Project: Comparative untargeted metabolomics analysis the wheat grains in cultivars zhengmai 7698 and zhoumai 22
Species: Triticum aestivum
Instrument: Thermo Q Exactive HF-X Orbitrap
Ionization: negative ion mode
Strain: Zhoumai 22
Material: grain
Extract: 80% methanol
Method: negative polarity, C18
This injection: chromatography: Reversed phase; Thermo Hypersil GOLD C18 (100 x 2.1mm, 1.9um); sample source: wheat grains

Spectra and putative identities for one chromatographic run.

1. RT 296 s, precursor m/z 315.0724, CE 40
m/z 71.013 RelativeIntensity 0.04 ion C3H3O2-
m/z 85.029 RelativeIntensity 0.04 ion C4H5O2-
m/z 108.021 RelativeIntensity 0.60 ion C6H4O2-•
m/z 109.028 RelativeIntensity 0.31 ion C6H5O2-
m/z 111.019 RelativeIntensity 0.35
m/z 152.011 RelativeIntensity 0.49 ion C7H4O4-•
m/z 153.018 RelativeIntensity 0.44 ion C7H5O4-
m/z 183.040 RelativeIntensity 0.43
m/z 247.073 RelativeIntensity 0.05
m/z 261.712 RelativeIntensity 0.05
m/z 300.996 RelativeIntensity 0.18
m/z 315.073 RelativeIntensity 1.00 ion C13H15O9- (precursor)
What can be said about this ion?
Level 3: C13H16O9 | [M-H]- | gentisic acid 5-O-beta-glucoside or isomer | O=C(O)c1cc(OC2OC(CO)C(O)C(O)C2O)ccc1O

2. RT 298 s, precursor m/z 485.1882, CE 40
m/z 59.013 RelativeIntensity 0.84 ion C2H3O2-
m/z 71.013 RelativeIntensity 0.52 ion C3H3O2-
m/z 89.024 RelativeIntensity 0.57 ion C3H5O3-
m/z 96.960 RelativeIntensity 0.30
m/z 101.024 RelativeIntensity 0.56 ion C4H5O3-
m/z 113.024 RelativeIntensity 0.38 ion C5H5O3-
m/z 161.046 RelativeIntensity 0.37
m/z 179.058 RelativeIntensity 0.48
m/z 301.006 RelativeIntensity 0.66
m/z 340.903 RelativeIntensity 0.20
m/z 439.179 RelativeIntensity 1.00 ion C18H31O12- (loss of CH2O2)
What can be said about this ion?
The ion is C19H33O14-.

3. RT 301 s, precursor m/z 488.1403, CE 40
m/z 59.013 RelativeIntensity 0.13 ion C2H3O2-
m/z 70.071 RelativeIntensity 0.08
m/z 75.053 RelativeIntensity 0.09
m/z 108.044 RelativeIntensity 0.79 ion C6H6NO-
m/z 110.984 RelativeIntensity 0.09
m/z 118.030 RelativeIntensity 0.16 ion C7H4NO-
m/z 136.041 RelativeIntensity 0.18
m/z 162.020 RelativeIntensity 0.19
m/z 164.034 RelativeIntensity 1.00 ion C8H6NO3-
m/z 164.074 RelativeIntensity 0.09
m/z 300.990 RelativeIntensity 0.22 ion C6H7NO13-•
m/z 488.140 RelativeIntensity 0.85 ion C20H26NO13- (precursor)
Best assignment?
Likely formula C20H27NO13 ([M-H]-, ion C20H26NO13-).
Ranked candidates for C20H27NO13 [M-H]-: O=C1Nc2ccccc2OC1OC1OC(CO)C(O)C(OC2OC(CO)C(O)C(O)C2O)C1O (in silico) 0.07; O=C1Nc2ccccc2OC1OC1OC(CO)C(OC2OC(CO)C(O)C(O)C2O)C(O)C1O (in silico) 0.06; O=C1Nc2ccccc2OC1OC1OC(COC2OC(CO)C(O)C(O)C2O)C(O)C(O)C1O (in silico) 0.03; something else 0.84

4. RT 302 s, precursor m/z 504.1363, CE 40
m/z 59.013 RelativeIntensity 0.05 ion C2H3O2-
m/z 89.023 RelativeIntensity 0.05 ion C3H5O3-
m/z 108.044 RelativeIntensity 0.09 ion C6H6NO-
m/z 134.024 RelativeIntensity 1.00 ion C7H4NO2-
m/z 162.019 RelativeIntensity 0.26
m/z 179.055 RelativeIntensity 0.04 ion C6H11O6-
m/z 180.066 RelativeIntensity 0.07 ion C9H10NO3-
m/z 214.971 RelativeIntensity 0.10
m/z 504.134 RelativeIntensity 0.09 ion C20H26NO14- (precursor)
Annotation?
[M-H]- of C20H27NO14: DIBOA + O-Hex-Hex, O=C1C(OC2OC(CO)C(OC3OC(CO)C(O)C(O)C3O)C(O)C2O)Oc2ccccc2N1O, or an isomer much like it. Class: Benzoxazines.
Ranked candidates for C20H27NO14 [M-H]-: DIBOA + O-Hex-Hex, O=C1C(OC2OC(CO)C(OC3OC(CO)C(O)C(O)C3O)C(O)C2O)Oc2ccccc2N1O 0.13; O=C1C(OC2OC(CO)C(O)C(OC3OC(CO)C(O)C(O)C3O)C2O)Oc2ccccc2N1O (in silico) 0.06; something else 0.81

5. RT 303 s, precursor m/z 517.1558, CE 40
m/z 59.013 RelativeIntensity 0.14 ion C2H3O2-
m/z 71.013 RelativeIntensity 0.08 ion C3H3O2-
m/z 89.024 RelativeIntensity 0.15 ion C3H5O3-
m/z 132.022 RelativeIntensity 0.12
m/z 134.037 RelativeIntensity 0.16
m/z 149.062 RelativeIntensity 0.06
m/z 151.944 RelativeIntensity 0.06
m/z 160.015 RelativeIntensity 0.63
m/z 175.040 RelativeIntensity 1.00 ion C10H7O3-
m/z 193.050 RelativeIntensity 0.41 ion C10H9O4-
m/z 300.988 RelativeIntensity 0.35
m/z 517.158 RelativeIntensity 0.46 ion C22H29O14- (precursor)
Identity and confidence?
The ion is C22H29O14-. Class: Cinnamic acids and derivatives.

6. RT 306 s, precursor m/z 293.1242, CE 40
m/z 58.959 RelativeIntensity 0.05
m/z 59.013 RelativeIntensity 0.58 ion C2H3O2-
m/z 71.013 RelativeIntensity 0.20 ion C3H3O2-
m/z 85.029 RelativeIntensity 0.08 ion C4H5O2-
m/z 89.023 RelativeIntensity 0.42 ion C3H5O3-
m/z 101.024 RelativeIntensity 0.19 ion C4H5O3-
m/z 109.997 RelativeIntensity 0.05
m/z 113.024 RelativeIntensity 0.08 ion C5H5O3-
m/z 113.060 RelativeIntensity 0.08 ion C6H9O2-
m/z 119.035 RelativeIntensity 0.15 ion C4H7O4-
m/z 131.070 RelativeIntensity 0.06 ion C6H11O3-
m/z 143.054 RelativeIntensity 0.07
m/z 164.072 RelativeIntensity 0.08
m/z 188.999 RelativeIntensity 0.06
m/z 251.114 RelativeIntensity 0.06
m/z 293.123 RelativeIntensity 1.00 ion C12H21O8- (precursor)
What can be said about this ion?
The ion is C12H21O8-.

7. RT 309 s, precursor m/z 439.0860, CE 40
m/z 59.013 RelativeIntensity 0.10 ion C2H3O2-
m/z 71.013 RelativeIntensity 0.13 ion C3H3O2-
m/z 72.993 RelativeIntensity 0.11 ion C2HO3-
m/z 73.029 RelativeIntensity 0.03 ion C3H5O2-
m/z 85.029 RelativeIntensity 0.06 ion C4H5O2-
m/z 89.024 RelativeIntensity 0.07 ion C3H5O3-
m/z 96.960 RelativeIntensity 0.03
m/z 101.024 RelativeIntensity 0.09 ion C4H5O3-
m/z 109.066 RelativeIntensity 0.04 ion C7H9O-
m/z 113.024 RelativeIntensity 0.08 ion C5H5O3-
m/z 133.015 RelativeIntensity 0.11
m/z 138.092 RelativeIntensity 0.04
m/z 150.033 RelativeIntensity 0.06
m/z 151.003 RelativeIntensity 0.03
m/z 152.013 RelativeIntensity 0.05
m/z 154.983 RelativeIntensity 0.05 ion C2H3O8-
m/z 154.997 RelativeIntensity 0.19
m/z 167.036 RelativeIntensity 0.06
m/z 195.068 RelativeIntensity 0.07
m/z 210.116 RelativeIntensity 0.04
m/z 231.066 RelativeIntensity 0.04 ion C13H11O4-
m/z 231.103 RelativeIntensity 0.03
m/z 239.140 RelativeIntensity 0.29
m/z 241.075 RelativeIntensity 0.04
m/z 249.062 RelativeIntensity 0.21
m/z 289.054 RelativeIntensity 0.17 ion C11H13O9-
m/z 301.001 RelativeIntensity 0.18
m/z 439.085 RelativeIntensity 1.00 ion C17H20NaO12- (precursor)
What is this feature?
The ion is C17H20NaO12-. Another ion of the same compound would help confirm this.

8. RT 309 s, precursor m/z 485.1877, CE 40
m/z 59.013 RelativeIntensity 0.28 ion C2H3O2-
m/z 71.013 RelativeIntensity 0.18 ion C3H3O2-
m/z 73.029 RelativeIntensity 0.08 ion C3H5O2-
m/z 85.029 RelativeIntensity 0.06 ion C4H5O2-
m/z 87.008 RelativeIntensity 0.07 ion C3H3O3-
m/z 89.023 RelativeIntensity 0.28 ion C3H5O3-
m/z 95.049 RelativeIntensity 0.05 ion C6H7O-
m/z 96.960 RelativeIntensity 0.14
m/z 101.024 RelativeIntensity 0.17 ion C4H5O3-
m/z 113.025 RelativeIntensity 0.08 ion C5H5O3-
m/z 119.035 RelativeIntensity 0.08 ion C4H7O4-
m/z 125.024 RelativeIntensity 0.05 ion C6H5O3-
m/z 131.034 RelativeIntensity 0.08 ion C5H7O4-
m/z 161.046 RelativeIntensity 0.07
m/z 179.057 RelativeIntensity 0.12
m/z 218.749 RelativeIntensity 0.25
m/z 221.069 RelativeIntensity 0.09
m/z 284.279 RelativeIntensity 0.04
m/z 300.987 RelativeIntensity 0.08
m/z 332.239 RelativeIntensity 0.04
m/z 404.398 RelativeIntensity 0.04
m/z 439.091 RelativeIntensity 0.13
m/z 485.185 RelativeIntensity 1.00 ion C19H33O14- (precursor)
What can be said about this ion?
The ion is C19H33O14-.

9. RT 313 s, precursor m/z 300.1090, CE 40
m/z 123.031 RelativeIntensity 0.08
m/z 138.055 RelativeIntensity 1.00 ion C7H8NO2-
m/z 216.231 RelativeIntensity 0.07
m/z 300.110 RelativeIntensity 0.20 ion C13H18NO7- (precursor)
Which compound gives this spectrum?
Likely formula C13H19NO7 ([M-H]-, ion C13H18NO7-).
Ranked candidates for C13H19NO7 [M-H]-: CCC1=C(C)C(=O)N(C2OC(CO)C(O)C(O)C2O)C1=O 0.33; something else 0.67

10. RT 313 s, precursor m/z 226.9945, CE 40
m/z 59.013 RelativeIntensity 0.07
m/z 82.029 RelativeIntensity 0.10
m/z 82.065 RelativeIntensity 0.14
m/z 92.995 RelativeIntensity 0.45 ion C3F3-
m/z 112.040 RelativeIntensity 0.05
m/z 112.077 RelativeIntensity 0.07
m/z 114.055 RelativeIntensity 0.58
m/z 116.071 RelativeIntensity 0.05
m/z 127.087 RelativeIntensity 0.12
m/z 135.007 RelativeIntensity 0.06
m/z 139.001 RelativeIntensity 0.04
m/z 139.113 RelativeIntensity 0.05
m/z 142.992 RelativeIntensity 0.94 ion C4F5- (loss of CH2F2O2)
m/z 159.008 RelativeIntensity 0.04
m/z 162.998 RelativeIntensity 1.00 ion C4HF6- (loss of CHFO2)
m/z 178.996 RelativeIntensity 0.07
m/z 183.113 RelativeIntensity 0.57
m/z 187.003 RelativeIntensity 0.05
m/z 206.988 RelativeIntensity 0.09 ion C5HF6O2- (loss of HF)
m/z 207.010 RelativeIntensity 0.06
m/z 208.976 RelativeIntensity 0.12
m/z 210.958 RelativeIntensity 0.04
m/z 217.900 RelativeIntensity 0.12
m/z 226.998 RelativeIntensity 0.41
Which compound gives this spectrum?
The ion is C5H2F7O2-.

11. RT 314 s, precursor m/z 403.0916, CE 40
m/z 59.013 RelativeIntensity 0.24 ion C2H3O2-
m/z 68.037 RelativeIntensity 0.03
m/z 71.013 RelativeIntensity 0.13 ion C3H3O2-
m/z 85.029 RelativeIntensity 0.04 ion C4H5O2-
m/z 89.023 RelativeIntensity 0.15 ion C3H5O3-
m/z 96.959 RelativeIntensity 0.43 ion HO4S-
m/z 101.023 RelativeIntensity 0.12 ion C4H5O3-
m/z 108.908 RelativeIntensity 0.02
m/z 113.025 RelativeIntensity 0.08
m/z 119.035 RelativeIntensity 0.08 ion C4H7O4-
m/z 162.032 RelativeIntensity 0.03
m/z 167.079 RelativeIntensity 0.02
m/z 197.047 RelativeIntensity 0.04 ion C6H13O5S-
m/z 223.064 RelativeIntensity 0.05 ion C8H15O5S-
m/z 241.003 RelativeIntensity 0.22
m/z 259.017 RelativeIntensity 0.05
m/z 300.986 RelativeIntensity 0.14 ion C7H9O11S-
m/z 323.135 RelativeIntensity 0.23
m/z 325.076 RelativeIntensity 0.03 ion C11H17O11- (loss of C2H6OS)
m/z 329.110 RelativeIntensity 0.03
m/z 341.092 RelativeIntensity 0.11
m/z 355.123 RelativeIntensity 0.06 ion C13H23O11- (loss of OS)
m/z 357.091 RelativeIntensity 0.04
m/z 385.083 RelativeIntensity 0.02
m/z 403.089 RelativeIntensity 1.00 ion C13H23O12S- (precursor)
Which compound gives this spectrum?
The ion is C13H23O12S-.

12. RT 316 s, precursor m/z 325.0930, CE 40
m/z 59.013 RelativeIntensity 1.00 ion C2H3O2-
m/z 60.016 RelativeIntensity 0.11
m/z 61.017 RelativeIntensity 0.18
m/z 71.013 RelativeIntensity 0.41 ion C3H3O2-
m/z 89.023 RelativeIntensity 0.59 ion C3H5O3-
m/z 90.027 RelativeIntensity 0.12
m/z 91.028 RelativeIntensity 0.17
m/z 96.959 RelativeIntensity 0.15
m/z 101.023 RelativeIntensity 0.28 ion C4H5O3-
m/z 103.029 RelativeIntensity 0.09
m/z 113.024 RelativeIntensity 0.16 ion C5H5O3-
m/z 119.034 RelativeIntensity 0.24 ion C4H7O4-
m/z 119.049 RelativeIntensity 0.15 ion C8H7O-
m/z 121.038 RelativeIntensity 0.14
m/z 149.024 RelativeIntensity 0.15 ion C8H5O3-
m/z 163.040 RelativeIntensity 0.29 ion C9H7O3-
m/z 164.047 RelativeIntensity 0.14 ion C9H8O3-•
m/z 175.003 RelativeIntensity 0.16
m/z 179.073 RelativeIntensity 0.10
m/z 190.027 RelativeIntensity 0.42 ion C10H6O4-•
m/z 205.050 RelativeIntensity 0.43 ion C11H9O4-
m/z 206.058 RelativeIntensity 0.19 ion C11H10O4-•
m/z 214.966 RelativeIntensity 0.10
m/z 214.992 RelativeIntensity 0.22
m/z 221.082 RelativeIntensity 0.20
m/z 223.061 RelativeIntensity 0.23
m/z 265.072 RelativeIntensity 0.55
m/z 325.098 RelativeIntensity 0.86
What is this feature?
The ion is C15H17O8-. Another ion of the same compound would help confirm this.
